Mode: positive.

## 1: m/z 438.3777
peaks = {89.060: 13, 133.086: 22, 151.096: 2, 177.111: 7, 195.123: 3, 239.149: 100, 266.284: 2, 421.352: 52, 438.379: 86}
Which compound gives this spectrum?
Ion C23H52NO6+, likely [M+NH4]+ of C23H48O6; structure open. Likely class: Organooxygen compounds. Estimated probability 0.98. Elutes at 123 s.
Structure candidates for C23H48O6 [M+NH4]+, most likely first: 2-[2-[2-[2-(2-tridecoxyethoxy)ethoxy]ethoxy]ethoxy]ethanol, CCCCCCCCCCCCCOCCOCCOCCOCCOCCO, p=0.20; CCCCCCCCCCCC(C)OCCOCCOCCOCCOCCO (in silico), p=0.08; CC(C)CC(C)CCCC(C)CCOCCOCCOCCOCCOCCO, p=0.03; not listed, p=0.69
Assigned peaks: 239.149: C10H23O6+; 421.352: C23H49O6+; 438.379: C23H52NO6+ (precursor)

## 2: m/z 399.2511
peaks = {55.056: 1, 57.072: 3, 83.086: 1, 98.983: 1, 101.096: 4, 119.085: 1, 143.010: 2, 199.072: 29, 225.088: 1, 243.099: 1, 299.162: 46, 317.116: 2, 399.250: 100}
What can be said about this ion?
Tri(butoxyethyl)phosphate, C18H39O7P, [M+H]+, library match (level 2). SMILES CCCCOCCOP(=O)(OCCOCCCC)OCCOCCCC Alternative with the same formula: CCCCOC(C)OP(=O)(OC(C)OCCCC)OC(C)OCCCC. Elutes at 65 s.
Assigned peaks: 83.086: C6H11+; 98.983: H4O4P+; 101.096: C6H13O+; 143.010: C2H8O5P+; 199.072: C6H16O5P+; 225.088: C8H18O5P+; 243.099: C8H20O6P+; 299.162: C12H28O6P+; 399.250: C18H40O7P+ (precursor)

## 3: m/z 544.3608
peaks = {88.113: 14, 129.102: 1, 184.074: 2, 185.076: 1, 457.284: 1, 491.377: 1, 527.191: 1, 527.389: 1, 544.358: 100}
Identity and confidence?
Unassigned. Elutes at 58 s.

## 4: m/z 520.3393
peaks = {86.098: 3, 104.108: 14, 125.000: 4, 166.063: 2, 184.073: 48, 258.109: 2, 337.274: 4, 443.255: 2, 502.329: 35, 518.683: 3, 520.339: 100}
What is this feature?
Lipid: LPC 18:2 (C26H50NO7P, [M+H]+). Elutes at 80 s.
Assigned peaks: 86.098: C5H12N+; 104.108: C5H14NO+; 125.000: C2H6O4P+; 184.073: C5H15NO4P+; 258.109: C8H21NO6P+; 337.274: C21H37O3+; 443.255: C23H40O6P+; 502.329: C26H49NO6P+; 520.339: C26H51NO7P+ (precursor)

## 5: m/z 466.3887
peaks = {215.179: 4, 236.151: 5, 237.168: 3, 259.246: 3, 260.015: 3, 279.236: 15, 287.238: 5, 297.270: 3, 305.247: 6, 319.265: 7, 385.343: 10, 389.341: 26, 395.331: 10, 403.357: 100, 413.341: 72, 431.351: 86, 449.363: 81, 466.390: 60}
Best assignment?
The ion is C28H52NO4+. Estimated probability 1.00. Elutes at 116 s.
Assigned peaks: 305.247: C20H33O2+; 319.265: C21H35O2+; 389.341: C26H45O2+; 395.331: C28H43O+; 403.357: C27H47O2+; 413.341: C28H45O2+; 431.351: C28H47O3+; 449.363: C28H49O4+; 466.390: C28H52NO4+ (precursor)

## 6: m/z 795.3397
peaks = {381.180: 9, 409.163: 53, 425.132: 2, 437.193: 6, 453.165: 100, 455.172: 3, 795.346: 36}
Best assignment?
The ion is C44H52NaO12+. Estimated probability 0.96. Elutes at 34 s.
Assigned peaks: 381.180: C25H26NaO2+; 453.165: C27H26NaO5+

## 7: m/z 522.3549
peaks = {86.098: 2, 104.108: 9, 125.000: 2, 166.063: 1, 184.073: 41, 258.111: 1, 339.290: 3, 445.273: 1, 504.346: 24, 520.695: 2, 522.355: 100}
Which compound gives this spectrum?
[M+H]+ of LPC 18:1, C26H52NO7P (rule-based lipid annotation). Elutes at 103 s.
Assigned peaks: 104.108: C5H14NO+; 125.000: C2H6O4P+; 184.073: C5H15NO4P+; 339.290: C21H39O3+; 504.346: C26H51NO6P+; 522.355: C26H53NO7P+ (precursor)

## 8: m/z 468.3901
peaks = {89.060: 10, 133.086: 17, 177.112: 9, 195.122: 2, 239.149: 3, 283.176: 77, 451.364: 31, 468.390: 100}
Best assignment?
Ion C24H54NO7+, likely [M+NH4]+ of C24H50O7; structure open. Likely class: Organooxygen compounds. Estimated probability 0.98. Elutes at 101 s.
Structure candidates for C24H50O7 [M+NH4]+, most likely first: Hexaethylene glycol monododecyl ether, CCCCCCCCCCCCOCCOCCOCCOCCOCCOCCO, p=0.45; CCCCCCCCCCC(C)OCCOCCOCCOCCOCCOCCO (in silico), p=0.04; CCCCCCCC(CCCC)OCCOCCOCCOCCOCCOCCO, p=0.03; not listed, p=0.48
Assigned peaks: 283.176: C12H27O7+; 451.364: C24H51O7+; 468.390: C24H54NO7+ (precursor)

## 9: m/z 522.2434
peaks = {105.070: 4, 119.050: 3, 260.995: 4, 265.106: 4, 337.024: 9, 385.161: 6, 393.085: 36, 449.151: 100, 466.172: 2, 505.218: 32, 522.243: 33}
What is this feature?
No annotation. Elutes at 55 s.

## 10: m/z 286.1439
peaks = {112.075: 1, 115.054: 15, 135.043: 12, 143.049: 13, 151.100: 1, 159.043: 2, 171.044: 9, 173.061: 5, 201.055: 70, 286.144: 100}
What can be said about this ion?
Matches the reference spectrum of Piperine. Formula C17H19NO3, ion [M+H]+, structure O=C(C=CC=Cc1ccc2c(c1)OCO2)N1CCCCC1. Belongs to Alkaloids and derivatives. Elutes at 36 s.
Assigned peaks: 115.054: C9H7+; 135.043: C8H7O2+; 143.049: C10H7O+; 159.043: C10H7O2+; 171.044: C11H7O2+; 173.061: C11H9O2+; 201.055: C12H9O3+; 286.144: C17H20NO3+ (precursor)

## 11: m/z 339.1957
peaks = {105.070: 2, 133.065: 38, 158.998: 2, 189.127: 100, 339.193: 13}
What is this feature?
The ion is C22H27O3+. Estimated probability 0.99. Elutes at 90 s.
Assigned peaks: 133.065: C9H9O+; 189.127: C13H17O+; 339.193: C22H27O3+ (precursor)

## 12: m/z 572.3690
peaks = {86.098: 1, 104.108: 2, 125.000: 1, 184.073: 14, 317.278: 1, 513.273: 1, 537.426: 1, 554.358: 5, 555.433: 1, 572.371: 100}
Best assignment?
[M+H]+ of LPC 22:4, C30H54NO7P (rule-based lipid annotation). Double-bond position and branching are not determined. Elutes at 105 s.
Assigned peaks: 104.108: C5H14NO+; 125.000: C2H6O4P+; 184.073: C5H15NO4P+; 554.358: C30H53NO6P+; 572.371: C30H55NO7P+ (precursor)

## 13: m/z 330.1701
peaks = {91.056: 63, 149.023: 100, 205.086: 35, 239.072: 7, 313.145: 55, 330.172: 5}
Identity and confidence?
[M+NH4]+ of C19H20O4: Benzyl butyl phthalate, CCCCOC(=O)c1ccccc1C(=O)OCc1ccccc1, or an isomer much like it. Likely class: Benzene and substituted derivatives. Estimated probability 0.99. Elutes at 61 s.
Structure candidates for C19H20O4 [M+NH4]+, most likely first: Benzyl butyl phthalate, CCCCOC(=O)c1ccccc1C(=O)OCc1ccccc1, p=0.99; not listed, p=0.01
Assigned peaks: 149.023: C8H5O3+; 205.086: C12H13O3+; 313.145: C19H21O4+; 330.172: C19H24NO4+ (precursor)

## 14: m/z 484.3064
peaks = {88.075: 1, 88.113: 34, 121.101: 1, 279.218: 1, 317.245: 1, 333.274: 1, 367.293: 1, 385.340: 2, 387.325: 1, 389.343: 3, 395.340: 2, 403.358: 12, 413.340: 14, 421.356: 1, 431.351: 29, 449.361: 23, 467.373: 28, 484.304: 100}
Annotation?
Not annotated. Elutes at 55 s.

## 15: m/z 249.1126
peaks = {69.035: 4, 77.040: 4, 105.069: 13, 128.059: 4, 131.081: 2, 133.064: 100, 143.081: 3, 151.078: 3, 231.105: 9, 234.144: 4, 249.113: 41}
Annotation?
The ion is C14H17O4+. Estimated probability 1.00. Elutes at 74 s.
Assigned peaks: 69.035: C4H5O+; 105.069: C8H9+; 133.064: C9H9O+; 249.113: C14H17O4+ (precursor)

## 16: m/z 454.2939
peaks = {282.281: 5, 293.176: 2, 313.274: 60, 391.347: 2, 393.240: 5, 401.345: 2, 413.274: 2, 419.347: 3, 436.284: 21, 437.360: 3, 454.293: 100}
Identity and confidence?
Lipid: LPE 16:0 (C21H44NO7P, [M+H]+). The spectrum gives chain length, not branching or attachment site. Elutes at 100 s.
Assigned peaks: 282.281: C18H36NO+; 313.274: C19H37O3+; 393.240: C19H38O6P+; 436.284: C21H43NO6P+; 454.293: C21H45NO7P+ (precursor)

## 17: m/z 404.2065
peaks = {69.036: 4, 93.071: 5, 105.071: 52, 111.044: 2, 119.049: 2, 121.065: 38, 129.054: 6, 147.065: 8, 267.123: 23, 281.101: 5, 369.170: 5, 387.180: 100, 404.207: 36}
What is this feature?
Ion C22H30NO6+, likely [M+NH4]+ of C22H26O6; structure open. Estimated probability 0.99. Elutes at 29 s.
Structure candidates for C22H26O6 [M+NH4]+, most likely first: Cc1ccc(C2OC3COC(c4ccc(C)cc4)OC3C(C(O)CO)O2)cc1, p=0.47; Cc1cccc(C2OC3COC(c4cccc(C)c4)OC3C(C(O)CO)O2)c1, p=0.06; Cc1ccccc1C1OC2COC(c3ccccc3C)OC2C(C(O)CO)O1, p=0.05; Cc1ccc(C2OCC(C3OC(c4ccc(C)cc4)OC3C(O)CO)O2)cc1, p=0.04; not listed, p=0.38
Assigned peaks: 93.071: C7H9+; 105.071: C8H9+; 121.065: C8H9O+; 129.054: C6H9O3+; 147.065: C6H11O4+; 267.123: C14H19O5+; 281.101: C14H17O6+; 369.170: C22H25O5+; 387.180: C22H27O6+; 404.207: C22H30NO6+ (precursor)

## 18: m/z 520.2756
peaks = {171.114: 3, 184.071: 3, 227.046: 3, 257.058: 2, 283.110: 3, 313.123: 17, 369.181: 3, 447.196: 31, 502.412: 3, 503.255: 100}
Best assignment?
Not annotated. Elutes at 121 s.

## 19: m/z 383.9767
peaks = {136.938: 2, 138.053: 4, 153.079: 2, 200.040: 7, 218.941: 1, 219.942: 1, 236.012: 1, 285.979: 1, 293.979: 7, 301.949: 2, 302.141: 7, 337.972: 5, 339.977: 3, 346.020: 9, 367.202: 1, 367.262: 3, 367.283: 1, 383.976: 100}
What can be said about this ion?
Unassigned. Elutes at 31 s.

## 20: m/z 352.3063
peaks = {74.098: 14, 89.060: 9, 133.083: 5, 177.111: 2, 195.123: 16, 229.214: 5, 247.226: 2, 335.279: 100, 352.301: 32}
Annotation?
Ion C18H42NO5+, likely [M+NH4]+ of C18H38O5; structure open. Likely class: Organooxygen compounds. Estimated probability 0.92. Elutes at 71 s.
Structure candidates for C18H38O5 [M+NH4]+, most likely first: 2-[2-[2-(2-decoxyethoxy)ethoxy]ethoxy]ethanol, CCCCCCCCCCOCCOCCOCCOCCO, p=0.49; 2-[2-[2-[2-(8-methylnonoxy)ethoxy]ethoxy]ethoxy]ethanol, CC(C)CCCCCCCOCCOCCOCCOCCO, p=0.04; not listed, p=0.47
Assigned peaks: 195.123: C8H19O5+; 335.279: C18H39O5+

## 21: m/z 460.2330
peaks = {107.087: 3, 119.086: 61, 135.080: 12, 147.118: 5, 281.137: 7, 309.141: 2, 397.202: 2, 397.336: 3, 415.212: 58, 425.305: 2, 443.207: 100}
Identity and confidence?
Ion C25H34NO7+, likely [M+NH4]+ of C25H30O7; structure open. Estimated probability 0.93. Elutes at 47 s.
Assigned peaks: 119.086: C9H11+; 135.080: C9H11O+; 147.118: C11H15+; 281.137: C15H21O5+; 415.212: C24H31O6+; 443.207: C25H31O7+

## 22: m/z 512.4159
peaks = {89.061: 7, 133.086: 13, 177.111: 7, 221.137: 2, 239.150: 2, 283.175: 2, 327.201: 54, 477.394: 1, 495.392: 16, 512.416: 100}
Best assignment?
Ion C26H58NO8+, likely [M+NH4]+ of C26H54O8; structure open. Likely class: Organooxygen compounds. Estimated probability 0.97. Elutes at 95 s.
Structure candidates for C26H54O8 [M+NH4]+, most likely first: Dodecylheptaglycol, CCCCCCCCCCCCOCCOCCOCCOCCOCCOCCOCCO, p=0.18; CCCCCCCCCCC(C)OCCOCCOCCOCCOCCOCCOCCO (in silico), p=0.07; CCCCCCCC(CCCC)OCCOCCOCCOCCOCCOCCOCCO, p=0.06; not listed, p=0.69
Assigned peaks: 133.086: C6H13O3+; 177.111: C8H17O4+; 327.201: C14H31O8+; 495.392: C26H55O8+; 512.416: C26H58NO8+ (precursor)

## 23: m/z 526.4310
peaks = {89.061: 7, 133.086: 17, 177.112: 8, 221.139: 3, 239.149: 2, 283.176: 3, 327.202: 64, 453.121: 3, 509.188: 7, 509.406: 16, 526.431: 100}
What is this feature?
Ion C27H60NO8+, likely [M+NH4]+ of C27H56O8; structure open. Likely class: Organooxygen compounds. Estimated probability 0.92. Elutes at 118 s.
Assigned peaks: 283.176: C12H27O7+; 327.202: C14H31O8+; 509.406: C27H57O8+; 526.431: C27H60NO8+ (precursor)

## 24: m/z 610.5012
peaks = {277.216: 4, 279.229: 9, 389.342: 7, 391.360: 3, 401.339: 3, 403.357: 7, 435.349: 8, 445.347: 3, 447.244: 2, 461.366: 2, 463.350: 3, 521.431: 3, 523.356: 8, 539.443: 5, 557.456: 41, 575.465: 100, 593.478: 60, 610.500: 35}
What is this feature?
Ion C36H68NO6+, likely [M+NH4]+ of C36H64O6; structure open. Estimated probability 0.97. Elutes at 108 s.
Assigned peaks: 389.342: C26H45O2+; 403.357: C27H47O2+; 435.349: C27H47O4+; 539.443: C36H59O3+; 557.456: C36H61O4+; 575.465: C36H63O5+; 593.478: C36H65O6+; 610.500: C36H68NO6+ (precursor)

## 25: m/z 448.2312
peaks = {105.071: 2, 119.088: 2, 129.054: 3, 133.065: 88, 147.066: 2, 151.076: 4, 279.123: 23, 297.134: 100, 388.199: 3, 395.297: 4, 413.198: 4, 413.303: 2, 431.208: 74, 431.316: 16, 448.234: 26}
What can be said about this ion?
Ion C24H34NO7+, likely [M+NH4]+ of C24H30O7; structure open. Estimated probability 0.97. Elutes at 41 s.
Assigned peaks: 133.065: C9H9O+; 151.076: C9H11O2+; 279.123: C15H19O5+; 297.134: C15H21O6+; 413.198: C24H29O6+; 431.208: C24H31O7+; 448.234: C24H34NO7+ (precursor)

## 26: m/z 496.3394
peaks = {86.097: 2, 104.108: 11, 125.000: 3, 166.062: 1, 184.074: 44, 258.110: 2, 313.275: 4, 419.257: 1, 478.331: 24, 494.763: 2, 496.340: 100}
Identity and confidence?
Fragments are those of a lysophosphatidylcholine. Mass fits LPC 16:0, C24H50NO7P, as [M+H]+. The spectrum gives chain length, not branching or attachment site. Elutes at 103 s.
Assigned peaks: 86.097: C5H12N+; 104.108: C5H14NO+; 125.000: C2H6O4P+; 184.074: C5H15NO4P+; 313.275: C19H37O3+; 478.331: C24H49NO6P+; 496.340: C24H51NO7P+ (precursor)

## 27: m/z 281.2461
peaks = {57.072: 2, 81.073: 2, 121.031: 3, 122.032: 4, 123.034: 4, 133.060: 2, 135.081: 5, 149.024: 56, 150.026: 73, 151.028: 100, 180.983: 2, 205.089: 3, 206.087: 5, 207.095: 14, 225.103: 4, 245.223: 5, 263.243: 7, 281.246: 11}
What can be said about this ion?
No annotation. Elutes at 69 s.

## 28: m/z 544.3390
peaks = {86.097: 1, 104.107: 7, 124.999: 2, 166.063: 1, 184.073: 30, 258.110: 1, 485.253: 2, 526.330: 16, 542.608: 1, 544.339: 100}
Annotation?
Level 3: LPC 20:4 | C28H50NO7P | [M+H]+. Elutes at 80 s.
Assigned peaks: 104.107: C5H14NO+; 124.999: C2H6O4P+; 184.073: C5H15NO4P+; 526.330: C28H49NO6P+; 544.339: C28H51NO7P+ (precursor)

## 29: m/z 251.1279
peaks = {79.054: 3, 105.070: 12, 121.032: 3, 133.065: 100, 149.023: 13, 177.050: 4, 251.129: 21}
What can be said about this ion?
Best ion formula, uncertain: C14H19O4+. Likely class: Benzene and substituted derivatives. Estimated probability 0.81. Elutes at 53 s.
Assigned peaks: 105.070: C8H9+; 133.065: C9H9O+; 149.023: C8H5O3+; 251.129: C14H19O4+ (precursor)

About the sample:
Run type: pooled QC
Method: reversed-phase LC-MS QTOF positive mode
Dataset: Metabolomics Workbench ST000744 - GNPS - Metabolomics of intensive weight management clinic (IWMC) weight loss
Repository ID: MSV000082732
